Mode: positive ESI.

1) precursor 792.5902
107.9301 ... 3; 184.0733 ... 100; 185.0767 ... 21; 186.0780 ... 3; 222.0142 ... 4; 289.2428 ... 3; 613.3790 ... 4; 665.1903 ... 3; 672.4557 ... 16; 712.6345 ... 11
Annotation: Level 3: PC O-38:6 | C46H82NO7P | [M+H]+. Eluted at 9.8 min.

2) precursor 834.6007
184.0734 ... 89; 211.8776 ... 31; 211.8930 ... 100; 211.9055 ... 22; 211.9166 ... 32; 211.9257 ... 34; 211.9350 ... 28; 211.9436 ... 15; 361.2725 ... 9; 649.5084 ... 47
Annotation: [M+H]+ of PC 40:6, C48H84NO8P (rule-based lipid annotation). Only the total of carbons and double bonds is known. Eluted at 10.1 min.
Fragment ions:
  649.5084 C42H67NO4+•

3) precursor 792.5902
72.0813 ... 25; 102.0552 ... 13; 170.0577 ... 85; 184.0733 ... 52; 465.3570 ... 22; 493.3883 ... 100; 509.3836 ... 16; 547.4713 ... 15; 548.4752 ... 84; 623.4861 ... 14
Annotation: ether phosphatidylcholine; PC O-38:6; C46H82NO7P; [M+H]+. Sum composition; the individual chains are not resolved. Eluted at 10.4 min.
Fragment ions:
  72.0813 C4H10N+
  102.0552 C4H8NO2+
  170.0577 C4H13NO4P+
  547.4713 C35H63O4+

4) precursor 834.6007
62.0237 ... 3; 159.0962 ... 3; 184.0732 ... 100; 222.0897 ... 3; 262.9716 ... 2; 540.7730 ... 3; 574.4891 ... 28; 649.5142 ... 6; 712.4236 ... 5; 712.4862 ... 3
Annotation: phosphatidylcholine; PC 40:6; C48H84NO8P; [M+H]+. Eluted at 10.0 min.

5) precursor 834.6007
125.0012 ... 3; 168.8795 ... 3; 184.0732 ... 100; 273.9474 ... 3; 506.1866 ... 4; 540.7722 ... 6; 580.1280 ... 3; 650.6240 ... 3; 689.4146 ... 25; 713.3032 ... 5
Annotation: PC 40:6, C48H84NO8P, [M+H]+; phosphatidylcholine by its class-specific fragments. Sum composition; the individual chains are not resolved. Eluted at 9.8 min.

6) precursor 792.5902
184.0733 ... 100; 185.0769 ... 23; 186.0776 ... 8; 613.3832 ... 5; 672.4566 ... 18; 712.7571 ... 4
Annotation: ether phosphatidylcholine; PC O-38:6; C46H82NO7P; [M+H]+. Eluted at 9.7 min.

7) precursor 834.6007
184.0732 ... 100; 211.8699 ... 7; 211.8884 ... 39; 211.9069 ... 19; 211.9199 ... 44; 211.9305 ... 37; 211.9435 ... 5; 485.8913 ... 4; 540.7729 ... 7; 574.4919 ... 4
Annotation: PC 40:6, C48H84NO8P, [M+H]+; phosphatidylcholine by its class-specific fragments. Sum composition; the individual chains are not resolved. Eluted at 10.5 min.

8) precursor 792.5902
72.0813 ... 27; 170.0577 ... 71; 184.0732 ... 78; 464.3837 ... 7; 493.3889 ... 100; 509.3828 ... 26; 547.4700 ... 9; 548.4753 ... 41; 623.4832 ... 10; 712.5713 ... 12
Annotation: Level 3: PC O-38:6 | C46H82NO7P | [M+H]+. Eluted at 10.4 min.
Fragment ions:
  72.0813 C4H10N+
  170.0577 C4H13NO4P+

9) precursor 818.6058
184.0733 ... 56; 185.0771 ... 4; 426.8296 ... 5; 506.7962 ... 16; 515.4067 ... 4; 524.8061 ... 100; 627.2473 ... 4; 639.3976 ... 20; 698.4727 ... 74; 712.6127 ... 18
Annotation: Lipid: PC O-40:7 (C48H84NO7P, [M+H]+). Eluted at 9.9 min.

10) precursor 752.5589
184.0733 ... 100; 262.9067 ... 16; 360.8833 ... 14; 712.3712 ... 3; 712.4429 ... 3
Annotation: Tentative composition C43H79NO7P+. Confidence 0.79. Eluted at 9.9 min.

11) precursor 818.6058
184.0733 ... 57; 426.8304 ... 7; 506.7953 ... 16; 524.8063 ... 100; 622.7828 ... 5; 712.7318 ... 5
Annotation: Lipid: PC O-40:7 (C48H84NO7P, [M+H]+). Eluted at 10.6 min.

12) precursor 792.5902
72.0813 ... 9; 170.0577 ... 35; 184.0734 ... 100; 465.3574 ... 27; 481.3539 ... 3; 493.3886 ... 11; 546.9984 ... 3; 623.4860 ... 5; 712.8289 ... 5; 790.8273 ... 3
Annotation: [M+H]+ of PC O-38:6, C46H82NO7P (rule-based lipid annotation). Eluted at 10.6 min.
Fragment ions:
  72.0813 C4H10N+
  170.0577 C4H13NO4P+

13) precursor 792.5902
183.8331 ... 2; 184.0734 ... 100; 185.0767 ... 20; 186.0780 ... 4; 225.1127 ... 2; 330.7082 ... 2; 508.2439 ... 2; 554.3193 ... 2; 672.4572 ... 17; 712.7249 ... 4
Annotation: ether phosphatidylcholine; PC O-38:6; C46H82NO7P; [M+H]+. Eluted at 9.7 min.

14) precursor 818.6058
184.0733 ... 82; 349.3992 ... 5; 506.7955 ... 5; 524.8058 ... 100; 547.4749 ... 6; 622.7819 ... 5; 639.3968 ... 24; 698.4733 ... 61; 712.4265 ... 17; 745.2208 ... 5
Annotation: ether phosphatidylcholine; PC O-40:7; C48H84NO7P; [M+H]+. Eluted at 10.0 min.

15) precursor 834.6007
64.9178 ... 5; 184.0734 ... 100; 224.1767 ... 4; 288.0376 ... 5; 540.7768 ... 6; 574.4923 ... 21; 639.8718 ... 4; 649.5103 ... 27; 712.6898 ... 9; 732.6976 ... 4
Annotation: [M+H]+ of PC 40:6, C48H84NO8P (rule-based lipid annotation). Eluted at 10.0 min.

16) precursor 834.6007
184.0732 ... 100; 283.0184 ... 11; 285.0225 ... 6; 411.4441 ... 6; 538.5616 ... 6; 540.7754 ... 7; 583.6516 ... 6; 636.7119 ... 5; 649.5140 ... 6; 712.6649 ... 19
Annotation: [M+H]+ of PC 40:6, C48H84NO8P (rule-based lipid annotation). Sum composition; the individual chains are not resolved. Eluted at 10.8 min.

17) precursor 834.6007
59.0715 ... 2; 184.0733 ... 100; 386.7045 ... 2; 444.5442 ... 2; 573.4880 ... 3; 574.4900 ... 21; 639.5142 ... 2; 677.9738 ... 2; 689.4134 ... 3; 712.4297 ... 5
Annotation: PC 40:6, C48H84NO8P, [M+H]+; phosphatidylcholine by its class-specific fragments. Eluted at 9.9 min.

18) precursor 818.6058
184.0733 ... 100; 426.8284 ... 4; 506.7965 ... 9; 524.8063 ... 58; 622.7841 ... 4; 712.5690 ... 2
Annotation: ether phosphatidylcholine; PC O-40:7; C48H84NO7P; [M+H]+. Eluted at 10.7 min.

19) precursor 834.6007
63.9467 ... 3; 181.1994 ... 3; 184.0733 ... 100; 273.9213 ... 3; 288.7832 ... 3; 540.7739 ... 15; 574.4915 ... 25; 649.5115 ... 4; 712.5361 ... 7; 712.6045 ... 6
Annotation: [M+H]+ of PC 40:6, C48H84NO8P (rule-based lipid annotation). Eluted at 10.3 min.

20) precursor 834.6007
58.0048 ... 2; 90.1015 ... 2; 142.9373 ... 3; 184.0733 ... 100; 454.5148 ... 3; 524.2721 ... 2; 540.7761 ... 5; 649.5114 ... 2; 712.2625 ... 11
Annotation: Fragments are those of a phosphatidylcholine. Mass fits PC 40:6, C48H84NO8P, as [M+H]+. Eluted at 10.7 min.

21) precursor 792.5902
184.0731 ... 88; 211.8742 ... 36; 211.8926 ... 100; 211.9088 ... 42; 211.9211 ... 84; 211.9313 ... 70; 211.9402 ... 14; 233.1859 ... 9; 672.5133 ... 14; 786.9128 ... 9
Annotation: Lipid: PC O-38:6 (C46H82NO7P, [M+H]+). Eluted at 10.3 min.
Fragment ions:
  672.5133 C41H71NO4P+

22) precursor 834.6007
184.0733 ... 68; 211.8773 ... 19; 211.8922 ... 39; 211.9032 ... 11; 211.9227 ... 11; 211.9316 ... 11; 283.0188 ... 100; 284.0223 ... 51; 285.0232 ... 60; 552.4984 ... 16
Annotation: Lipid: PC 40:6 (C48H84NO8P, [M+H]+). Eluted at 10.9 min.
Fragment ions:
  552.4984 C34H66NO4+

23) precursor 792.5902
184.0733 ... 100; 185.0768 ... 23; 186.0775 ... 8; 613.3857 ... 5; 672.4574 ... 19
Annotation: [M+H]+ of PC O-38:6, C46H82NO7P (rule-based lipid annotation). Sum composition; the individual chains are not resolved. Eluted at 9.6 min.

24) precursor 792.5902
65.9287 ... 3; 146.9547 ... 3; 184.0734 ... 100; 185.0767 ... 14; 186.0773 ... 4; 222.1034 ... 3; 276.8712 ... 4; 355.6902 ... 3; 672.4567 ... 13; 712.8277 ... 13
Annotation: [M+H]+ of PC O-38:6, C46H82NO7P (rule-based lipid annotation). Eluted at 9.8 min.

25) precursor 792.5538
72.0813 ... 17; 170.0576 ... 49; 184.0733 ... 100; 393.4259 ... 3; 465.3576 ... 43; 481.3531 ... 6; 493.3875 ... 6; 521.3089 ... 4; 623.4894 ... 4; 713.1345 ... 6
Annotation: Ion formula C45H79NO8P+; adduct and structure open. Class: Glycerophospholipids. Confidence 0.92. Eluted at 10.6 min.
Fragment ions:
  72.0813 C4H10N+
  170.0576 C4H13NO4P+
  465.3576 C28H49O5+

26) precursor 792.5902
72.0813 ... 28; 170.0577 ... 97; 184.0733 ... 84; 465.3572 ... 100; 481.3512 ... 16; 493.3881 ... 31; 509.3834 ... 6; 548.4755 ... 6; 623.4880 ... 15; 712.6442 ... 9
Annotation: Lipid: PC O-38:6 (C46H82NO7P, [M+H]+). Eluted at 10.5 min.
Fragment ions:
  72.0813 C4H10N+
  170.0577 C4H13NO4P+

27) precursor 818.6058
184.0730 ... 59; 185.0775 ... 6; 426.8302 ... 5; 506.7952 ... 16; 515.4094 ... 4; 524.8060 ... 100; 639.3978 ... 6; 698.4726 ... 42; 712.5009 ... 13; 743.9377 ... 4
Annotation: [M+H]+ of PC O-40:7, C48H84NO7P (rule-based lipid annotation). Eluted at 10.0 min.
Fragment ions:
  515.4094 C33H55O4+

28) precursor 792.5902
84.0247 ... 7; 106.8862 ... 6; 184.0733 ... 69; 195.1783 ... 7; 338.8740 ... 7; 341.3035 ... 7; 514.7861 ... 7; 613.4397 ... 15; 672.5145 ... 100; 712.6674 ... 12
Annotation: [M+H]+ of PC O-38:6, C46H82NO7P (rule-based lipid annotation). Eluted at 10.1 min.

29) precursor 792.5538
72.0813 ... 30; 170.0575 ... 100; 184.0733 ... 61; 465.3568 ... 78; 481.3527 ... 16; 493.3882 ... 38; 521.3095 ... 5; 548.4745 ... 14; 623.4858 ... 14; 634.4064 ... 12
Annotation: Ion formula C45H79NO8P+; adduct and structure open. Class: Glycerophospholipids. Confidence 0.92. Eluted at 10.5 min.
Fragment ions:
  72.0813 C4H10N+
  170.0575 C4H13NO4P+
  465.3568 C28H49O5+
  493.3882 C30H53O5+

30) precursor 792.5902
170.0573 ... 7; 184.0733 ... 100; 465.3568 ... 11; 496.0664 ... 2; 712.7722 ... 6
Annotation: Lipid: PC O-38:6 (C46H82NO7P, [M+H]+). Eluted at 10.6 min.
Fragment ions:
  170.0573 C4H13NO4P+

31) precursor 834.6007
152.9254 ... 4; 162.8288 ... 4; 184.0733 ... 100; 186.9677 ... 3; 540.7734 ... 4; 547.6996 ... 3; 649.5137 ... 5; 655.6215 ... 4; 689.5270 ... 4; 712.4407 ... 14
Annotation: phosphatidylcholine; PC 40:6; C48H84NO8P; [M+H]+. Sum composition; the individual chains are not resolved. Eluted at 10.8 min.
Fragment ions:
  689.5270 C42H74O5P+

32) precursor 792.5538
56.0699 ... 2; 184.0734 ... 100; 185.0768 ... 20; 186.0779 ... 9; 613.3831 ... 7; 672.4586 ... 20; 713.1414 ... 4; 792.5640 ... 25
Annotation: Ion formula C45H79NO8P+; adduct and structure open. Class: Glycerophospholipids. Confidence 0.97. Eluted at 9.7 min.
Fragment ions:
  672.4586 C36H67NO8P+
  792.5640 C45H79NO8P+ precursor

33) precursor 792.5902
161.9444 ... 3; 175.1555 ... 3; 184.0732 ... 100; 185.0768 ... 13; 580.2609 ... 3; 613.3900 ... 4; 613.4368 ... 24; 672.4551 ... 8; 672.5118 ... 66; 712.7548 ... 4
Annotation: Lipid: PC O-38:6 (C46H82NO7P, [M+H]+). Eluted at 9.9 min.
Fragment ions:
  672.5118 C41H71NO4P+

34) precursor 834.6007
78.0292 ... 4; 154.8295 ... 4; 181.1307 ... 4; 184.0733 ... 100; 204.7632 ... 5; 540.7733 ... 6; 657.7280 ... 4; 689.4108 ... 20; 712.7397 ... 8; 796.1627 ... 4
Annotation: PC 40:6, C48H84NO8P, [M+H]+; phosphatidylcholine by its class-specific fragments. Eluted at 9.8 min.

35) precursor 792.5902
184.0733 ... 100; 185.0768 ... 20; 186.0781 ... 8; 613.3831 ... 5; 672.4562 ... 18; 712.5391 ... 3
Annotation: ether phosphatidylcholine; PC O-38:6; C46H82NO7P; [M+H]+. Eluted at 9.6 min.

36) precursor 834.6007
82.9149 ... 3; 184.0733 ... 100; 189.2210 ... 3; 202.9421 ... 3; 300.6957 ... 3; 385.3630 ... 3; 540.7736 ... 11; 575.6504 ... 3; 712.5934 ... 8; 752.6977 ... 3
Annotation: [M+H]+ of PC 40:6, C48H84NO8P (rule-based lipid annotation). Eluted at 10.7 min.

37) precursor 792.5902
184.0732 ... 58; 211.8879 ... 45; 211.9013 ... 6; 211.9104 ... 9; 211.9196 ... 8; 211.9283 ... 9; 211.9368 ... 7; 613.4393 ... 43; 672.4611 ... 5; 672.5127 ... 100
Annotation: Lipid: PC O-38:6 (C46H82NO7P, [M+H]+). Eluted at 9.9 min.
Fragment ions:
  672.5127 C41H71NO4P+

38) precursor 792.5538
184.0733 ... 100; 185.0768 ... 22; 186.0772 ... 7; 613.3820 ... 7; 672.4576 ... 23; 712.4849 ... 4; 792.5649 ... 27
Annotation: Ion formula C45H79NO8P+; adduct and structure open. Class: Glycerophospholipids. Confidence 0.97. Eluted at 9.6 min.

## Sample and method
Source: Saccharomyces cerevisiae
Instrument: Q Exactive
Method: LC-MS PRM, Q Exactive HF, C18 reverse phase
Material: yeast lipid extract spiked with target lipid standards
Study: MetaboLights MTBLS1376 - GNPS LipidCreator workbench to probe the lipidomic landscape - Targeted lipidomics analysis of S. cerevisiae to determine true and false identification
Keywords: GNPS Metabolomics MetaboLights
